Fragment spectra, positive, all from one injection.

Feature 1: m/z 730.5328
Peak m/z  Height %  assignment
71.0859  17.0  C5H11+
73.0651  8.7  C4H9O+
85.1013  15.3  C6H13+
87.0441  13.0  C4H7O2+
89.0598  54.0  C4H9O2+
97.1015  10.2  C7H13+
103.0390  100.0  C4H7O3+
103.0753  11.0  C5H11O2+
117.0912  8.5  C6H13O2+
133.0858  16.3  C6H13O3+
147.0657  7.9  C6H11O4+
172.0194  6.6
177.1127  6.6  C8H17O4+
216.1998  5.2
235.1197  9.5
285.2791  6.5  C18H37O2+
286.2594  5.8
382.4328  5.7
675.1240  6.9
Result: Ion C36H76NO13+, likely [M+NH4]+ of C36H72O13; structure open. RT = 514 s.
Structure candidates for C36H72O13 [M+NH4]+, most likely first: CCCCCCCCCCCCCCOCCOCCOCCOCCOCCOCCOCCOCCOCCOCCOCC(=O)O, p=0.30; CCCCCCCCCCOCCOCCOCCOCCOCCOCCOCCOCCOCCOCCOCC(=O)OC(C)(C)C, p=0.14; none of these, p=0.56

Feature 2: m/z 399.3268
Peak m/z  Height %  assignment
81.0702  23.9  C6H9+
93.0702  12.5  C7H9+
95.0856  20.4  C7H11+
97.0648  6.7  C6H9O+
105.0699  10.4  C8H9+
107.0857  9.1  C8H11+
109.1015  13.6  C8H13+
119.0855  6.6  C9H11+
121.1014  8.9
123.1168  6.5  C9H15+
131.0855  6.8  C10H11+
133.1013  14.7  C10H13+
135.0806  57.9  C9H11O+
135.1167  8.1  C10H15+
137.0595  8.8  C8H9O2+
147.1171  8.2  C11H15+
149.0961  7.6  C10H13O+
149.1324  7.2  C11H17+
161.0963  32.1  C11H13O+
161.1326  11.6  C12H17+
173.0962  8.7  C12H13O+
175.1120  32.6  C12H15O+
189.1277  21.5  C13H17O+
189.1636  8.4  C14H21+
245.2267  18.3  C18H29+ (C9H14O2 lost)
325.2522  8.7  C23H33O+ (C4H10O lost)
381.3156  40.3  C27H41O+ (H2O lost)
399.3260  100.0  precursor
Result: Composition C27H43O2+; not identified further. RT = 494 s.
Structure candidates, most likely first: 3-hydroxy-5-cholestenoic acid, CC(CCCC(C)C1CCC2C3CC=C4CC(O)CCC4(C)C3CCC12C)C(=O)O as [M+H-H2O]+, p=0.42; CC(CCCC(C)(C)O)C1CCC2C3CC=C4CC(=O)C=CC4(C)C3CCC12C as [M+H]+, p=0.04; none of these, p=0.54

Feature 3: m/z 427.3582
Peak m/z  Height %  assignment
81.0702  9.7  C6H9+
83.0858  4.8  C6H11+
93.0701  3.1
95.0857  7.1  C7H11+
97.1013  3.7
107.0857  2.7
109.1015  6.8  C8H13+
111.1170  2.2
119.0856  2.1
121.1014  4.9
123.1167  2.6
137.0960  4.9  C9H13O+
144.0811  7.9
149.0963  100.0  C10H13O+
163.1117  2.0
165.0913  78.0  C10H13O2+
177.0913  3.6
189.0913  8.0  C12H13O2+
189.1279  3.3
191.1069  4.6  C12H15O2+
203.1068  25.3  C13H15O2+
205.1227  6.2  C13H17O2+
217.1230  2.5
231.1386  3.2
410.3079  2.2
427.3570  16.8  precursor
Result: Composition C29H47O2+; not identified further. RT = 483 s

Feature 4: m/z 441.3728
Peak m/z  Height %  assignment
79.0545  7.9  C6H7+
81.0700  34.8  C6H9+
83.0858  8.0  C6H11+
93.0701  24.0  C7H9+
95.0857  42.1  C7H11+
105.0699  13.2  C8H9+
107.0857  30.3  C8H11+
109.1014  35.5  C8H13+
119.0858  22.0  C9H11+
121.1013  29.5
123.1170  18.6  C9H15+
133.1012  19.4  C10H13+
135.1172  23.7  C10H15+
145.1009  13.6  C11H13+
147.1172  14.9  C11H15+
149.0963  100.0  C10H13O+
149.1321  17.2  C11H17+
159.1169  11.2  C12H15+
161.1328  11.1  C12H17+
163.1485  10.5  C12H19+
165.0912  24.6  C10H13O2+
173.1328  7.5  C13H17+
175.1481  10.7  C13H19+
187.1488  7.5  C14H19+
203.1795  10.3  C15H23+
215.1793  7.6  C16H23+
423.3623  12.7  C30H47O+ (H2O lost)
441.3723  13.0  precursor
Result: Ion C30H49O2+, likely [M+H]+ of C30H48O2; structure open. Class: Prenol lipids. RT = 514 s.
Structure candidates for C30H48O2 [M+H]+, most likely first: allobetulone, CC1(C)CCC23CCC4(C)C(CCC5C6(C)CCC(=O)C(C)(C)C6CCC54C)C2C1OC3, p=0.08; Canophyllal, CC1C(=O)CCC2C1(C)CCC1C2(C)CCC2(C)C3CC(C)(C)CCC3(C=O)CCC12C, p=0.06; none of these, p=0.86

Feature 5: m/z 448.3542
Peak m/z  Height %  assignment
81.0702  10.2  C6H9+
93.0697  7.3  C7H9+
95.0858  7.1  C7H11+
97.1014  5.4  C7H13+
109.1010  7.4  C8H13+
131.9979  4.5
150.0677  29.9  C9H10O2+•
151.0756  95.0  C9H11O2+
152.0830  16.4  C7H10N3O+
163.0751  6.9  C10H11O2+
164.0835  32.6  C10H12O2+•
165.0915  15.6  C10H13O2+
166.0948  12.6
167.0971  7.5
177.0921  5.6  C11H13O2+
189.0916  12.1  C12H13O2+
190.0984  6.0  C10H12N3O+
191.1068  93.2  C12H15O2+
201.1275  5.7  C14H17O+
412.3350  23.7
430.3440  100.0  C26H44N3O2+ (H2O lost)
448.3535  14.2  precursor
Result: Best formula C26H45N3O3 as [M+H]+; not identified further. RT = 489 s

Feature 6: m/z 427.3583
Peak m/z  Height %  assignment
79.0542  2.9
81.0701  12.7  C6H9+
83.0857  8.1  C6H11+
93.0699  2.5
95.0854  10.6  C7H11+
97.1011  2.4
107.0854  5.1  C8H11+
109.1015  8.3  C8H13+
119.0860  3.2
121.1014  5.4
123.1171  4.1  C9H15+
133.1012  2.5
135.0810  2.2
135.1167  3.6
137.0963  6.8  C9H13O+
149.0965  16.3  C10H13O+
149.1322  2.6
151.0757  3.9
165.0912  100.0  C10H13O2+
166.0947  2.3
177.0912  4.9  C11H13O2+
189.0906  4.1  C12H13O2+
191.1067  5.7  C12H15O2+
203.1069  6.1  C13H15O2+
205.1229  13.2  C13H17O2+
231.1383  3.1
427.3611  7.2  precursor
Result: Composition C29H47O2+; not identified further. RT = 516 s

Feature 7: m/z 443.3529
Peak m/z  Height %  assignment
81.0701  67.1  C6H9+
83.0857  24.8  C6H11+
93.0699  24.5  C7H9+
95.0856  100.0  C7H11+
105.0700  23.3  C8H9+
107.0856  51.0  C8H11+
109.1013  68.1  C8H13+
119.0856  46.5  C9H11+
121.1013  39.6
123.1168  28.8  C9H15+
133.1013  44.3  C10H13+
135.1169  53.4  C10H15+
147.1169  40.1  C11H15+
149.1325  20.4  C11H17+
151.0755  32.1  C9H11O2+
159.1169  17.6  C12H15+
161.1326  25.9  C12H17+
163.1483  24.0  C12H19+
165.0912  84.0  C10H13O2+
175.1481  17.3  C13H19+
179.0704  71.6  C10H11O3+
189.1639  65.9  C14H21+
203.1796  29.1  C15H23+
207.1745  59.3  C14H23O+
217.1953  17.9  C16H25+
221.1902  37.0  C15H25O+
407.3676  19.2
425.3813  38.4
Result: Composition C29H47O3+; not identified further. RT = 508 s

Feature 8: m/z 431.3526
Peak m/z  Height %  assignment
81.0700  8.9  C6H9+
83.0857  10.9  C6H11+
93.0701  3.2
95.0855  10.6  C7H11+
97.1012  5.5  C7H13+
107.0854  3.9
109.1014  6.5  C8H13+
111.1169  4.1  C8H15+
121.1009  4.0
123.0803  3.4
123.1168  3.6
135.0804  3.8
137.0962  5.3  C9H13O+
149.0960  11.7  C10H13O+
151.0755  47.8  C9H11O2+
163.1116  10.3  C11H15O+
165.0911  100.0  C10H13O2+
167.0702  4.7  C9H11O3+
175.1116  4.5  C12H15O+
177.0910  19.4  C11H13O2+
187.1113  2.8
189.0907  4.5  C12H13O2+
191.1071  17.6  C12H15O2+
203.1066  5.6  C13H15O2+
205.1221  17.0  C13H17O2+
219.1389  3.8
231.1378  3.1
413.3437  10.6
Result: Composition C28H47O3+; not identified further. RT = 528 s

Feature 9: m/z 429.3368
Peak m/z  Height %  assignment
81.0701  21.2  C6H9+
83.0858  14.5  C6H11+
85.1015  4.2  C6H13+
93.0699  8.6  C7H9+
95.0856  24.0  C7H11+
97.0647  13.4  C6H9O+
97.1014  10.6  C7H13+
107.0857  9.9  C8H11+
109.1013  18.9  C8H13+
111.0805  9.5  C7H11O+
111.1168  4.2  C8H15+
121.1012  8.5
123.0804  4.1  C8H11O+
123.1168  8.7  C9H15+
125.0962  5.6  C8H13O+
135.0802  7.2  C9H11O+
135.1170  7.1  C10H15+
149.0962  5.7  C10H13O+
149.1329  6.9  C11H17+
151.0755  77.2  C9H11O2+
165.0910  11.9  C10H13O2+
177.0909  9.3  C11H13O2+
191.1069  44.5  C12H15O2+
205.1229  5.8  C13H17O2+
261.2578  6.0  C19H33+ (C9H12O3 lost)
279.2685  100.0  C19H35O+ (C9H10O2 lost)
411.3243  4.1
429.3373  21.9  precursor
Result: Composition C28H45O3+; not identified further. RT = 511 s

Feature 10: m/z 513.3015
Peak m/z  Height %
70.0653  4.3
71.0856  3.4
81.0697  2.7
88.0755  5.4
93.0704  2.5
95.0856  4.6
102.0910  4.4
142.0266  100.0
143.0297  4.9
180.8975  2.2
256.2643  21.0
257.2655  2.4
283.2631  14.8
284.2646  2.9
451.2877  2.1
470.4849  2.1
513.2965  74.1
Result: No confident match or formula. RT = 512 s

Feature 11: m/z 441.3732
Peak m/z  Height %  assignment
79.0544  13.3  C6H7+
81.0701  67.9  C6H9+
83.0857  18.4  C6H11+
93.0701  38.8  C7H9+
95.0856  73.8  C7H11+
105.0699  20.3  C8H9+
107.0857  49.0  C8H11+
109.1014  65.1  C8H13+
117.9598  15.3
119.0857  22.0  C9H11+
121.1013  43.6
123.1169  29.2  C9H15+
133.1013  29.8  C10H13+
135.1167  29.4  C10H15+
137.1323  15.5  C10H17+
145.1013  18.4  C11H13+
147.1170  26.4  C11H15+
149.0962  100.0  C10H13O+
149.1323  33.4  C11H17+
159.1169  19.3  C12H15+
161.1327  19.5  C12H17+
165.0912  62.3  C10H13O2+
175.1481  15.9  C13H19+
187.1482  16.1  C14H19+
189.1638  13.2  C14H21+
215.1802  13.8  C16H23+
423.3624  14.2  C30H47O+ (H2O lost)
441.3721  20.9  precursor
Result: Ion C30H49O2+, likely [M+H]+ of C30H48O2; structure open. RT = 529 s.
Structure candidates for C30H48O2 [M+H]+, most likely first: allobetulone, CC1(C)CCC23CCC4(C)C(CCC5C6(C)CCC(=O)C(C)(C)C6CCC54C)C2C1OC3, p=0.08; Canophyllal, CC1C(=O)CCC2C1(C)CCC1C2(C)CCC2(C)C3CC(C)(C)CCC3(C=O)CCC12C, p=0.06; none of these, p=0.86

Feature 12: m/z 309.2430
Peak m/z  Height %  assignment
71.0858  11.4  C5H11+
79.0545  7.5  C6H7+
81.0701  21.9  C6H9+
83.0856  6.3  C6H11+
91.0544  3.1  C7H7+
93.0700  15.3  C7H9+
95.0856  17.3  C7H11+
97.1015  5.9  C7H13+
99.0807  6.2  C6H11O+
105.0701  7.3  C8H9+
107.0856  12.7  C8H11+
109.0647  4.8  C7H9O+
109.1014  8.1  C8H13+
119.0858  6.0  C9H11+ (C10H22O3 lost)
121.1013  6.4
123.0805  3.0  C8H11O+ (C11H22O2 lost)
123.1167  3.5  C9H15+ (C10H18O3 lost)
133.1011  5.1  C10H13+ (C9H20O3 lost)
135.1167  6.6  C10H15+ (C9H18O3 lost)
137.0961  3.3  C9H13O+ (C10H20O2 lost)
147.1167  4.5  C11H15+ (C8H18O3 lost)
161.1323  4.7  C12H17+ (C7H16O3 lost)
165.1271  7.7  C11H17O+ (C8H16O2 lost)
175.1485  2.9  C13H19+ (C6H14O3 lost)
193.1583  5.0  C13H21O+ (C6H12O2 lost)
235.1690  3.2
291.2318  22.3  C19H31O2+ (H2O lost)
309.2425  100.0  precursor
Result: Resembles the [M+H]+ spectrum of FA 18:3;O (m/z 295.2268); the precursor differs by +CH2. That gives C19H32O3 ([M+H]+). Reads as one more CH2 (methylated form or homolog). The scaffold is a hypothesis. RT = 512 s

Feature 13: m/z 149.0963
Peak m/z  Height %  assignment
79.0545  7.1  C6H7+ (C4H6O lost)
81.0702  0.9  C6H9+ (C4H4O lost)
91.0543  7.9  C7H7+ (C3H6O lost)
93.0700  21.2  C7H9+ (C3H4O lost)
95.0493  2.1  C6H7O+ (C4H6 lost)
103.0543  1.6  C8H7+ (C2H6O lost)
105.0700  14.3  C8H9+ (C2H4O lost)
106.0778  1.4
107.0855  1.3  C8H11+ (C2H2O lost)
115.0544  0.5
116.0621  1.3
119.0858  2.6  C9H11+ (CH2O lost)
121.0285  0.8
121.1013  20.6
123.0806  2.8  C8H11O+ (C2H2 lost)
126.9720  0.9
131.0857  0.7
133.0761  1.0
140.9514  0.7
144.9827  0.7
149.0963  100.0  precursor
Result: Composition C10H13O+; not identified further. RT = 518 s

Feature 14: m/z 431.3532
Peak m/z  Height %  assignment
81.0701  5.4  C6H9+
83.0858  4.3  C6H11+
95.0854  6.7  C7H11+
97.1014  3.3
107.0857  2.1
109.1011  4.6  C8H13+
111.1171  2.8
123.0807  3.4
135.0806  2.1
137.0595  2.1
149.0211  2.5
151.0756  100.0  C9H11O2+
165.0915  2.9
177.0910  9.5  C11H13O2+
191.1070  10.5  C12H15O2+
203.1071  3.4
205.1226  4.0
217.1231  3.5
221.1176  5.8  C13H17O3+
231.1386  2.0
311.2948  2.2
413.3411  3.5
431.3571  8.2  precursor
Result: Composition C28H47O3+; not identified further. RT = 499 s

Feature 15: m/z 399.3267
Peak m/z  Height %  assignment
79.0544  6.1  C6H7+
81.0702  26.7  C6H9+
93.0700  10.6  C7H9+
95.0856  23.2  C7H11+
97.0648  6.2  C6H9O+
105.0700  12.1  C8H9+
107.0855  15.4  C8H11+
109.1012  19.5  C8H13+
119.0857  10.4  C9H11+
121.1013  13.1
123.1173  7.5  C9H15+
131.0855  4.8  C10H11+
133.1013  13.0  C10H13+
135.1167  9.6  C10H15+
145.1010  7.1  C11H13+
147.1168  10.8  C11H15+
149.1327  8.6  C11H17+
161.0962  8.9  C11H13O+
161.1325  20.9  C12H17+
163.1480  5.8  C12H19+
173.0964  7.4  C12H13O+
175.1127  7.8  C12H15O+
175.1474  4.9  C13H19+
189.1646  7.0  C14H21+
245.2269  11.8  C18H29+ (C9H14O2 lost)
297.2220  4.7  C21H29O+ (C6H14O lost)
381.3151  23.3  C27H41O+ (H2O lost)
399.3261  100.0  precursor
Result: Composition C27H43O2+; not identified further. RT = 517 s.
Structure candidates, most likely first: CC(C)C(O)CCC(C)C1CCC2C3C=CC4=CC(=O)CCC4(C)C3CCC12C as [M+H]+, p=0.20; 25-hydroxycholest-4,6-dien-3-one, CC(CCCC(C)(C)O)C1CCC2C3C=CC4=CC(=O)CCC4(C)C3CCC12C as [M+H]+, p=0.07; C=C1CCC(=O)CC1=CC=C1CCCC2(C)C1CCC2C(C)CCCC(C)(C)O as [M+H]+ (in silico), p=0.05; Calcitriol, C=C1C(=CC=C2CCCC3(C)C2CCC3C(C)CCCC(C)(C)O)CC(O)CC1O as [M+H-H2O]+, p=0.04; none of these, p=0.64

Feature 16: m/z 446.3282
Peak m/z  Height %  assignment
79.0546  2.8
81.0702  11.2  C6H9+
83.0857  4.8  C6H11+
91.0535  6.2  C7H7+
93.0700  5.1  C7H9+
95.0493  2.4
95.0857  7.3  C7H11+
97.1011  3.1
107.0854  3.2
109.1014  6.4  C8H13+
111.0803  2.6
119.0492  16.7  C8H7O+
120.0114  2.8
121.1014  3.9
123.0442  18.4  C7H7O2+
123.1168  3.0
136.0759  100.0  C8H10NO+
137.0963  5.1  C9H13O+
147.0441  11.3  C9H7O2+
149.0964  36.0  C10H13O+
150.0997  10.9
165.0549  52.4  C9H9O3+
165.0913  66.6  C10H13O2+
166.0947  22.0
182.0815  72.2  C9H12NO3+
205.1227  3.6
293.2841  2.5
446.3243  2.8  precursor
Result: Composition C27H44NO4+; not identified further. RT = 481 s

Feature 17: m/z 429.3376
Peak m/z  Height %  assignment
81.0701  10.6  C6H9+
85.0286  4.1  C4H5O2+
95.0856  9.2  C7H11+
109.1013  4.6  C8H13+
111.0442  4.7  C6H7O2+
121.1010  3.2
123.0804  2.9
131.0855  3.6
135.0806  14.0  C9H11O+
145.1017  3.4
149.0963  9.5  C10H13O+
151.0756  61.5  C9H11O2+
159.0806  4.8  C11H11O+
162.0682  2.9
163.0759  2.5
163.1122  6.1  C11H15O+
165.0913  5.6  C10H13O2+
166.0950  2.7
173.0964  3.9
176.0837  3.9
177.0912  100.0  C11H13O2+
187.1117  5.5  C13H15O+
190.0991  3.0
191.1068  86.7  C12H15O2+
205.1227  76.4  C13H17O2+
219.1382  5.8  C14H19O2+
401.3048  5.0  C26H41O3+ (C2H4 lost)
429.3374  20.0  precursor
Result: Composition C28H45O3+; not identified further. RT = 496 s

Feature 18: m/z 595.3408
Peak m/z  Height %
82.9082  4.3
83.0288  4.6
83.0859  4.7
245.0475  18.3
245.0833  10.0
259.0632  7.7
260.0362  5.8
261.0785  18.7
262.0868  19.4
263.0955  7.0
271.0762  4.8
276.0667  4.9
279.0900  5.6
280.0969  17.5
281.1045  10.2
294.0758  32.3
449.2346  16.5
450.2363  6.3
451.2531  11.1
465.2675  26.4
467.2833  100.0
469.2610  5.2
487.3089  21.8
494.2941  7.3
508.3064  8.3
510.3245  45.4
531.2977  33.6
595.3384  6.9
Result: No confident match or formula. RT = 506 s

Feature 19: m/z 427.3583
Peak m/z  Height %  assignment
81.0703  7.9  C6H9+
83.0858  4.6  C6H11+
93.0701  2.9
95.0857  6.3  C7H11+
97.1013  3.4
107.0857  3.0
109.1014  5.7  C8H13+
123.1170  2.5
135.1175  2.7
137.0961  5.0  C9H13O+
137.1327  2.9
145.1012  2.1
149.0964  14.2  C10H13O+
151.0757  4.7  C9H11O2+
161.1321  2.0
165.0914  100.0  C10H13O2+
175.1117  2.5
177.0906  2.8
189.1272  10.2  C13H17O+
191.1071  5.0  C12H15O2+
203.1070  4.2  C13H15O2+
205.1227  18.6  C13H17O2+
231.1391  2.5
427.3626  12.8  precursor
Result: Composition C29H47O2+; not identified further. RT = 497 s

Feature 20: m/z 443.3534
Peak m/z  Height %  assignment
79.0545  3.7
81.0702  28.3  C6H9+
83.0859  7.6  C6H11+
85.0287  3.2
93.0700  5.9  C7H9+
95.0492  9.6  C6H7O+
95.0857  21.5  C7H11+
97.1014  6.0  C7H13+
107.0855  5.3  C8H11+
109.1014  11.4  C8H13+
121.1012  5.7
123.1167  6.3  C9H15+
135.1171  3.6
137.0966  4.9  C9H13O+
137.1327  3.5
149.0965  11.5  C10H13O+
149.1331  3.5
165.0913  100.0  C10H13O2+
167.0703  7.6  C9H11O3+
177.0912  13.5  C11H13O2+
179.0704  4.4  C10H11O3+
179.1071  3.2
189.0906  3.4
189.1277  5.3  C13H17O+
203.1068  4.4  C13H15O2+
205.1227  20.3  C13H17O2+
425.3427  3.5
443.3528  50.6  precursor
Result: Composition C29H47O3+; not identified further. RT = 493 s

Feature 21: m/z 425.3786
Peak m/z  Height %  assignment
79.0545  13.8  C6H7+
81.0701  100.0  C6H9+
93.0700  13.1  C7H9+
95.0856  27.1  C7H11+
99.0805  33.9  C6H11O+
105.0700  10.7  C8H9+
107.0492  16.7  C7H7O+
107.0857  18.4  C8H11+
109.1013  70.1  C8H13+
119.0858  10.0  C9H11+
121.1012  12.6
123.1168  10.9  C9H15+
131.0854  7.2  C10H11+
133.1013  16.1  C10H13+
135.1169  16.8  C10H15+
137.0962  11.8  C9H13O+
137.1326  7.7  C10H17+
145.1012  10.1  C11H13+
147.1171  9.2  C11H15+
149.0963  22.3  C10H13O+
155.1067  16.1
157.1014  9.8  C12H13+
159.1168  7.3  C12H15+
165.0911  20.9
173.0962  10.0  C12H13O+
267.1747  23.6
269.1902  8.8  C19H25O+ (C11H24 lost)
407.2936  7.1
Result: Composition C30H49O+; not identified further. RT = 523 s

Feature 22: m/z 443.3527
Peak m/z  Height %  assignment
81.0701  9.5  C6H9+
83.0859  3.7
85.0285  3.2
93.0700  3.8
95.0856  10.1  C7H11+
97.1012  2.6
105.0699  3.4
107.0856  5.2  C8H11+
109.1014  7.7  C8H13+
119.0856  4.0
121.1012  7.2
123.1170  5.0  C9H15+
133.1012  2.1
135.1170  3.3
137.0962  3.1
137.1324  2.6
149.0963  100.0  C10H13O+
163.1123  2.6
165.0912  44.0  C10H13O2+
173.1326  2.1
177.0907  3.6
189.1276  3.3
205.1228  6.0  C13H17O2+
425.3428  2.5
Result: Composition C29H47O3+; not identified further. RT = 523 s

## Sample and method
The study covers: Homo sapiens, Solanum lycopersicum
Acquired on: Q Exactive
Study design: Benchmark dataset of mixtures of four extracts (human serum reference material, two human fecal samples, tomato seedling) combined at defined ratios. Runs were acquired on a Q Exactive under three chromatographic conditions to test ordination methods on gradients of sample proportions.
Extract: 70/30 methanol/water, SPE
Method: C18-RTshift chromatography, positive mode, Q Exactive
Material: mixture of extracts
Group: mixture percent fecal 1_fecal 2_tomato_serum: 0_50_0_50
Dataset: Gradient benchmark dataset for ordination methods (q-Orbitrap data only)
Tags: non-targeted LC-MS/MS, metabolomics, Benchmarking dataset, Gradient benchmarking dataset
